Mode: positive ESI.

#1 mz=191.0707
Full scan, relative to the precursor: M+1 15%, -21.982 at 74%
149.0235 (100, C8H5O3+)
Annotation: Ion formula C11H11O3+; adduct and structure open. Retention time: 1.6 min. CE 30.
Chance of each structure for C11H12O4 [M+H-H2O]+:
  2-propoxycarbonylbenzoic acid, CCCOC(=O)c1ccccc1C(=O)O, p=0.19
  something else, p=0.81

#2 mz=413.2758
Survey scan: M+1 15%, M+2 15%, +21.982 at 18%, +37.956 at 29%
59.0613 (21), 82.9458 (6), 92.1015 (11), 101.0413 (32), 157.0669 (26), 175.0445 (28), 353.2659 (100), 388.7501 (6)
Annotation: No annotation. Retention time: 1.9 min. CE 30.

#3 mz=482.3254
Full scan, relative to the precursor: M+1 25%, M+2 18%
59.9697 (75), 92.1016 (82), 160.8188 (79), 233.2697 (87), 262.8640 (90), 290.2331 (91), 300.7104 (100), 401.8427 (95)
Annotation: Not annotated. Retention time: 1.3 min. CE 30.

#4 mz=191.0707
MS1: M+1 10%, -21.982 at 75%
149.0235 (100, C8H5O3+)
Annotation: Ion formula C11H11O3+; adduct and structure open. Retention time: 1.2 min. CE 30.
Chance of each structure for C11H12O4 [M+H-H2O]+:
  2-propoxycarbonylbenzoic acid, CCCOC(=O)c1ccccc1C(=O)O, p=0.40
  something else, p=0.60

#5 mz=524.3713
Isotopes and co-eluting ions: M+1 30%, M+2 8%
59.0614 (10), 80.9418 (6), 86.0972 (15, C5H12N+), 92.1029 (17), 104.1075 (80, C5H14NO+), 146.8292 (7), 184.0735 (100, C5H15NO4P+), 326.0908 (7), 506.3580 (8), 524.3670 (17)
Annotation: lysophosphatidylcholine; LPC 18:0; C26H54NO7P; [M+H]+. Retention time: 1.9 min. CE 30.

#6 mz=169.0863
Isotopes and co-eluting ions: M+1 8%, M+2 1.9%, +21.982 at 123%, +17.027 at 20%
81.0707 (50, C6H9+), 95.0861 (13, C7H11+), 109.0654 (100, C7H9O+), 109.0764 (13), 109.1013 (12), 110.0604 (20), 111.0444 (15, C6H7O2+), 123.0809 (60, C8H11O+), 123.1178 (11), 169.0853 (18, C9H13O3+ (precursor))
Annotation: Ion formula C9H13O3+; adduct and structure open. Retention time: 1.8 min. CE 30.

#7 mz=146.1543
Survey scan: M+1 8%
58.0661 (20, C3H8N+), 62.0610 (3, C2H8NO+), 72.0817 (3, C4H10N+), 86.0971 (51, C5H12N+), 100.1127 (29, C6H14N+), 104.1075 (38, C5H14NO+), 128.1075 (4), 128.1437 (9, C8H18N+), 129.1509 (2), 146.1541 (100, C8H20NO+ (precursor))
Annotation: C8H20NO+; most likely C8H19NO as [M+H]+. No structure assigned. Class: Organonitrogen compounds. Retention time: 1.3 min. CE 30.
Chance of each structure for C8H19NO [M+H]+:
  N-ethyl-N-propylpropan-1-amine oxide, CCC[N+]([O-])(CC)CCC, p=0.31
  CCCC[N+](C)([O-])CCC (in silico), p=0.06
  something else, p=0.63

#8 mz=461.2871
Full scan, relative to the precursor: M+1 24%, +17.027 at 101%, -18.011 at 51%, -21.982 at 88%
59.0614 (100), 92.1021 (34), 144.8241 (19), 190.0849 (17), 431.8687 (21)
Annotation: No confident match or formula. Retention time: 1.7 min. CE 30.

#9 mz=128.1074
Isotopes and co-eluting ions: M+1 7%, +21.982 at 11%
69.0707 (2, C5H9+), 82.0658 (2, C5H8N+), 86.0972 (3, C5H12N+), 95.0734 (4), 97.0654 (34, C6H9O+), 110.0969 (50, C7H12N+), 128.1073 (100, C7H14NO+ (precursor))
Annotation: C7H14NO+; most likely C7H13NO as [M+H]+. No structure assigned. Retention time: 1.8 min. CE 30.
Chance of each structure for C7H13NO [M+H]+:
  5-methyliminohexan-2-one, CN=C(C)CCC(C)=O, p=0.21
  something else, p=0.79

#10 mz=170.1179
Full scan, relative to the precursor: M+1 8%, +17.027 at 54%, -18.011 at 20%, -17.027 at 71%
81.0707 (8, C6H9+), 109.0649 (13, C7H9O+), 109.1015 (12, C8H13+), 111.0918 (14), 126.0916 (58, C7H12NO+), 152.1068 (27), 153.0909 (12, C9H13O2+), 170.1176 (100, C9H16NO2+ (precursor))
Annotation: Ion formula C9H16NO2+; adduct and structure open. Retention time: 1.2 min. CE 30.

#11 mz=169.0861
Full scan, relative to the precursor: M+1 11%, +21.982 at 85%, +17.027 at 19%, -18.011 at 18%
71.0863 (8, C5H11+), 81.0706 (40, C6H9+), 95.0858 (7, C7H11+), 109.0654 (100, C7H9O+), 109.1018 (11), 111.0446 (18, C6H7O2+), 113.0605 (8, C6H9O2+), 123.0809 (50, C8H11O+), 127.0760 (8, C7H11O2+), 169.0857 (13, C9H13O3+ (precursor))
Annotation: Ion formula C9H13O3+; adduct and structure open. Retention time: 1.9 min. CE 30.

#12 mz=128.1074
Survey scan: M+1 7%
68.0503 (2, C4H6N+), 69.0707 (3, C5H9+), 86.0971 (3, C5H12N+), 95.0735 (4), 97.0654 (37, C6H9O+), 110.0969 (48, C7H12N+), 128.1072 (100, C7H14NO+ (precursor))
Annotation: C7H14NO+; most likely C7H13NO as [M+H]+. No structure assigned. Retention time: 1.4 min. CE 30.
Chance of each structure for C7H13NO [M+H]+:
  5-methyliminohexan-2-one, CN=C(C)CCC(C)=O, p=0.21
  something else, p=0.79

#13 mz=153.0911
59.0613 (29), 93.0705 (77, C7H9+), 95.0497 (29, C6H7O+), 95.0862 (19, C7H11+), 107.0859 (49, C8H11+), 111.0809 (100, C7H11O+), 124.0999 (23), 125.0958 (23, C8H13O+), 135.0807 (26, C9H11O+), 153.0911 (73, C9H13O2+ (precursor))
Annotation: Ion formula C9H13O2+; adduct and structure open. Retention time: 2.0 min. CE 30.

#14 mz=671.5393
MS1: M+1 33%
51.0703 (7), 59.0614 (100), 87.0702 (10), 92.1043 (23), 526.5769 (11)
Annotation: No annotation. Retention time: 1.6 min. CE 30.

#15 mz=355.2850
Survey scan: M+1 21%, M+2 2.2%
57.0708 (35, C4H9+), 69.0708 (32, C5H9+), 81.0706 (73, C6H9+), 83.0861 (47, C6H11+), 95.0861 (100, C7H11+), 103.0762 (27, C5H11O2+), 109.1016 (58, C8H13+), 141.1268 (29), 155.1432 (51, C10H19O+), 355.2831 (37, C21H39O4+ (precursor))
Annotation: Ion formula C21H39O4+; adduct and structure open. Retention time: 1.6 min. CE 30.

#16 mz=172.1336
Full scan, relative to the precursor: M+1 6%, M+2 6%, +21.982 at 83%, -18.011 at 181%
51.9170 (9), 58.0660 (18, C3H8N+), 72.0817 (27, C4H10N+), 112.0761 (47, C6H10NO+), 118.9449 (12), 154.1227 (93, C9H16NO+), 161.1190 (11), 172.1333 (100, C9H18NO2+ (precursor))
Annotation: Ion formula C9H18NO2+; adduct and structure open. Retention time: 1.8 min. CE 30.

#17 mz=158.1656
58.0661 (22, C3H8N+), 70.0659 (86, C4H8N+), 72.0817 (100, C4H10N+), 84.0815 (55, C5H10N+), 89.1080 (87, C4H13N2+), 92.1006 (27), 98.0972 (21, C6H12N+), 98.9760 (86), 116.9720 (21), 116.9863 (45)
Annotation: C8H20N3+; most likely C8H19N3 as [M+H]+. No structure assigned. Retention time: 1.3 min. CE 30.
Chance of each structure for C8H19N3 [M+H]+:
  N'-[3-(aziridin-1-yl)propyl]propane-1,3-diamine, NCCCNCCCN1CC1, p=0.20
  NCC=CCNCCCCN (in silico), p=0.12
  something else, p=0.68

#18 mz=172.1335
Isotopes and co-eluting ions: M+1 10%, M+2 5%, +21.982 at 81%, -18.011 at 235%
58.0663 (15, C3H8N+), 69.0707 (13, C5H9+), 72.0816 (20, C4H10N+), 84.0817 (13, C5H10N+), 92.1018 (32), 92.1073 (12), 112.0762 (39, C6H10NO+), 130.0865 (15, C6H12NO2+), 154.1230 (97, C9H16NO+), 172.1330 (100, C9H18NO2+ (precursor))
Annotation: Ion formula C9H18NO2+; adduct and structure open. Retention time: 1.5 min. CE 30.

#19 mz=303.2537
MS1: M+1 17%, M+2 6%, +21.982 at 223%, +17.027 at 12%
57.0708 (100, C4H9+), 71.0863 (100, C5H11+), 85.1020 (66, C6H13+), 92.1036 (60), 95.0862 (71, C7H11+), 109.1015 (41, C8H13+), 113.8963 (29), 211.2069 (46, C14H27O+), 285.2415 (57), 292.7328 (37)
Annotation: [M+H]+ of C17H34O4. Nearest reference: MG 14:0; the fit is partial. Class: monoacylglycerol. Retention time: 1.8 min. CE 30.

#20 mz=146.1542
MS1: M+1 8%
58.0661 (20, C3H8N+), 62.0609 (4, C2H8NO+), 86.0972 (50, C5H12N+), 92.1031 (2), 100.1127 (32, C6H14N+), 104.1076 (45, C5H14NO+), 114.1281 (2, C7H16N+), 128.1071 (4), 128.1436 (6, C8H18N+), 146.1541 (100, C8H20NO+ (precursor))
Annotation: C8H20NO+; most likely C8H19NO as [M+H]+. No structure assigned. Class: Organonitrogen compounds. Retention time: 1.6 min. CE 30.
Chance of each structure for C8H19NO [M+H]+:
  N-ethyl-N-propylpropan-1-amine oxide, CCC[N+]([O-])(CC)CCC, p=0.31
  CCCC[N+](C)([O-])CCC (in silico), p=0.06
  something else, p=0.63

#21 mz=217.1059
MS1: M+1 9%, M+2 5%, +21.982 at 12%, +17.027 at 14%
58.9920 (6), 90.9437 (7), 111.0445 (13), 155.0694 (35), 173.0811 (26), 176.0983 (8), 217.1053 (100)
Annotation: Not annotated. Retention time: 1.3 min. CE 30.

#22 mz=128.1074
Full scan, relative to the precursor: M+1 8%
68.0503 (3, C4H6N+), 86.0972 (3, C5H12N+), 93.0705 (2, C7H9+), 95.0735 (5), 97.0654 (36, C6H9O+), 99.0809 (2, C6H11O+), 110.0969 (50, C7H12N+), 128.1073 (100, C7H14NO+ (precursor))
Annotation: C7H14NO+; most likely C7H13NO as [M+H]+. No structure assigned. Retention time: 1.5 min. CE 30.
Chance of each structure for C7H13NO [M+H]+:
  5-methyliminohexan-2-one, CN=C(C)CCC(C)=O, p=0.21
  something else, p=0.79

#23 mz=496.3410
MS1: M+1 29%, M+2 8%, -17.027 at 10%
59.0613 (15), 86.0971 (15, C5H12N+), 92.1031 (15), 104.1076 (54, C5H14NO+), 177.1803 (11), 184.0736 (100, C5H15NO4P+), 417.0297 (14), 478.3383 (15)
Annotation: Lipid: LPC 16:0 (C24H50NO7P, [M+H]+). Retention time: 1.7 min. CE 30.

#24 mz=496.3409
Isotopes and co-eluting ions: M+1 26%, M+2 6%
86.0971 (6, C5H12N+), 104.1076 (25, C5H14NO+), 184.0735 (100, C5H15NO4P+)
Annotation: LPC 16:0, C24H50NO7P, [M+H]+; lysophosphatidylcholine by its class-specific fragments. Retention time: 1.6 min. CE 30.

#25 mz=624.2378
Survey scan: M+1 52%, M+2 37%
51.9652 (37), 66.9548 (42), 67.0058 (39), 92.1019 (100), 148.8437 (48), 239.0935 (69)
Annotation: Unknown. Retention time: 1.3 min. CE 30.

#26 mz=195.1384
83.0498 (28, C5H7O+), 89.0603 (100), 95.0857 (23, C7H11+), 119.0858 (28, C9H11+), 121.1014 (52, C9H13+), 137.0967 (52, C9H13O+), 154.1204 (91), 159.1181 (29, C12H15+), 195.1380 (50, C12H19O2+ (precursor))
Annotation: C12H19O2+; most likely C12H18O2 as [M+H]+. No structure assigned. Retention time: 1.6 min. CE 30.
Chance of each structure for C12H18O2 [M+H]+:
  C=C(C)C1CC=C(C)C(OC(C)=O)C1, p=0.10
  something else, p=0.90

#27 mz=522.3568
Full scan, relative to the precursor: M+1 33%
74.9937 (7), 86.0971 (9, C5H12N+), 92.1002 (10), 104.1076 (56, C5H14NO+), 184.0737 (100, C5H15NO4P+), 266.1954 (8), 382.2687 (9), 387.9610 (8)
Annotation: Lipid: LPC 18:1 (C26H52NO7P, [M+H]+). Retention time: 1.7 min. CE 30.

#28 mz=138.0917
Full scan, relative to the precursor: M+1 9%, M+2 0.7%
95.0738 (1), 96.0813 (1, C6H10N+), 106.8878 (1), 120.0812 (1, C8H10N+), 138.0915 (100, C8H12NO+ (precursor))
Annotation: Ion formula C8H12NO+; adduct and structure open. Retention time: 1.7 min. CE 30.
Chance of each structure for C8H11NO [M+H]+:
  2-Acetyl-1-ethylpyrrole, CCn1cccc1C(C)=O, p=0.33
  1,2,3,4,5,6-hexahydro-7H-cyclopenta[b]pyridin-7-one, O=C1CCC2=C1NCCC2, p=0.08
  something else, p=0.59

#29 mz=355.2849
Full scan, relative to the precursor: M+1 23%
69.0707 (72, C5H9+), 81.0708 (54, C6H9+), 83.0861 (100, C6H11+), 92.1039 (47), 95.0862 (96, C7H11+), 97.1016 (75, C7H13+), 99.0811 (81, C6H11O+), 103.0757 (54, C5H11O2+), 109.1017 (64, C8H13+), 111.1173 (59, C8H15+)
Annotation: Ion formula C21H39O4+; adduct and structure open. Retention time: 1.3 min. CE 30.

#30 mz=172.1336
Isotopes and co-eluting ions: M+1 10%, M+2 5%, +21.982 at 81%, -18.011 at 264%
58.0662 (17, C3H8N+), 72.0817 (29, C4H10N+), 84.0811 (12, C5H10N+), 109.1021 (13, C8H13+), 110.8625 (11), 112.0760 (26, C6H10NO+), 154.1229 (100, C9H16NO+), 172.1334 (91, C9H18NO2+ (precursor))
Annotation: Ion formula C9H18NO2+; adduct and structure open. Retention time: 1.2 min. CE 30.

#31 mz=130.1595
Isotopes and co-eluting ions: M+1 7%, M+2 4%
74.0972 (4, C4H12N+), 84.0816 (4), 86.0970 (3, C5H12N+), 88.1128 (48, C5H14N+), 130.1593 (100, C8H20N+ (precursor))
Annotation: Ion formula C8H20N+; adduct and structure open. Class: Organonitrogen compounds. Retention time: 1.4 min. CE 30.

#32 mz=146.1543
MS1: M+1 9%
58.0661 (21, C3H8N+), 62.0608 (3, C2H8NO+), 86.0972 (49, C5H12N+), 90.0918 (3, C4H12NO+), 92.1049 (2), 100.1127 (32, C6H14N+), 104.1076 (46, C5H14NO+), 128.1073 (2), 128.1435 (7, C8H18N+), 146.1541 (100, C8H20NO+ (precursor))
Annotation: C8H20NO+; most likely C8H19NO as [M+H]+. No structure assigned. Class: Organonitrogen compounds. Retention time: 1.7 min. CE 30.
Chance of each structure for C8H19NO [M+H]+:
  N-ethyl-N-propylpropan-1-amine oxide, CCC[N+]([O-])(CC)CCC, p=0.31
  CCCC[N+](C)([O-])CCC (in silico), p=0.06
  something else, p=0.63

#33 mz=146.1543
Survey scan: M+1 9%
58.0661 (23, C3H8N+), 62.0608 (5, C2H8NO+), 86.0971 (50, C5H12N+), 92.1020 (3), 100.1127 (33, C6H14N+), 104.1075 (48, C5H14NO+), 114.1286 (2, C7H16N+), 128.1075 (4), 128.1435 (6, C8H18N+), 146.1540 (100, C8H20NO+ (precursor))
Annotation: C8H20NO+; most likely C8H19NO as [M+H]+. No structure assigned. Class: Organonitrogen compounds. Retention time: 1.4 min. CE 30.
Chance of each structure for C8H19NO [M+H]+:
  N-ethyl-N-propylpropan-1-amine oxide, CCC[N+]([O-])(CC)CCC, p=0.31
  CCCC[N+](C)([O-])CCC (in silico), p=0.06
  something else, p=0.63

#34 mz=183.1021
57.0709 (23, C4H9+), 69.0709 (17, C5H9+), 95.0860 (48, C7H11+), 98.9845 (18), 100.1124 (23), 109.1010 (15, C8H13+), 123.0810 (100, C8H11O+), 137.0963 (36, C9H13O+), 142.0359 (20), 165.0909 (26, C10H13O2+)
Annotation: Ion formula C10H15O3+; adduct and structure open. Retention time: 1.3 min. CE 30.

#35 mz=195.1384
89.0604 (100), 93.0702 (37, C7H9+), 95.0864 (33, C7H11+), 107.0860 (37, C8H11+), 121.1019 (47, C9H13+), 133.0857 (30), 135.1169 (35, C10H15+), 137.0961 (88, C9H13O+), 154.1202 (73), 195.1373 (47, C12H19O2+ (precursor))
Annotation: C12H19O2+; most likely C12H18O2 as [M+H]+. No structure assigned. Retention time: 1.8 min. CE 30.
Chance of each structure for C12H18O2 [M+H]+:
  C=C(C)C1CC=C(C)C(OC(C)=O)C1, p=0.10
  something else, p=0.90

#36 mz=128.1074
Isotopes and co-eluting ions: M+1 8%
69.0706 (3, C5H9+), 71.0737 (2), 86.0969 (2, C5H12N+), 95.0736 (6), 97.0654 (38, C6H9O+), 110.0969 (48, C7H12N+), 128.1073 (100, C7H14NO+ (precursor))
Annotation: Ion formula C7H14NO+; adduct and structure open. Retention time: 1.2 min. CE 30.

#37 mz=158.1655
58.0659 (21, C3H8N+), 70.0661 (55, C4H8N+), 72.0815 (74, C4H10N+), 84.0815 (67, C5H10N+), 89.1080 (100, C4H13N2+), 98.9761 (77), 116.9725 (18), 116.9863 (52), 153.9589 (12), 158.1655 (16, C8H20N3+ (precursor))
Annotation: C8H20N3+; most likely C8H19N3 as [M+H]+. No structure assigned. Retention time: 1.2 min. CE 30.
Chance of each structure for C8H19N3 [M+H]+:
  N'-[3-(aziridin-1-yl)propyl]propane-1,3-diamine, NCCCNCCCN1CC1, p=0.20
  NCC=CCNCCCCN (in silico), p=0.12
  something else, p=0.68

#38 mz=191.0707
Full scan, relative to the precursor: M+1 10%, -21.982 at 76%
149.0235 (100, C8H5O3+)
Annotation: Ion formula C11H11O3+; adduct and structure open. Retention time: 1.9 min. CE 30.

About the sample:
Species: Homo sapiens
Mass spectrometer: Thermo Q Exactive Orbitrap
Run details: strain: A375; extract: methanol; material: melanoma cells; method: positive ion mode, C18 reversed phase; chromatography: Reversed phase; Phenomenex Kinetex C18 (30 x 2.1mm,1.7 um)
Project: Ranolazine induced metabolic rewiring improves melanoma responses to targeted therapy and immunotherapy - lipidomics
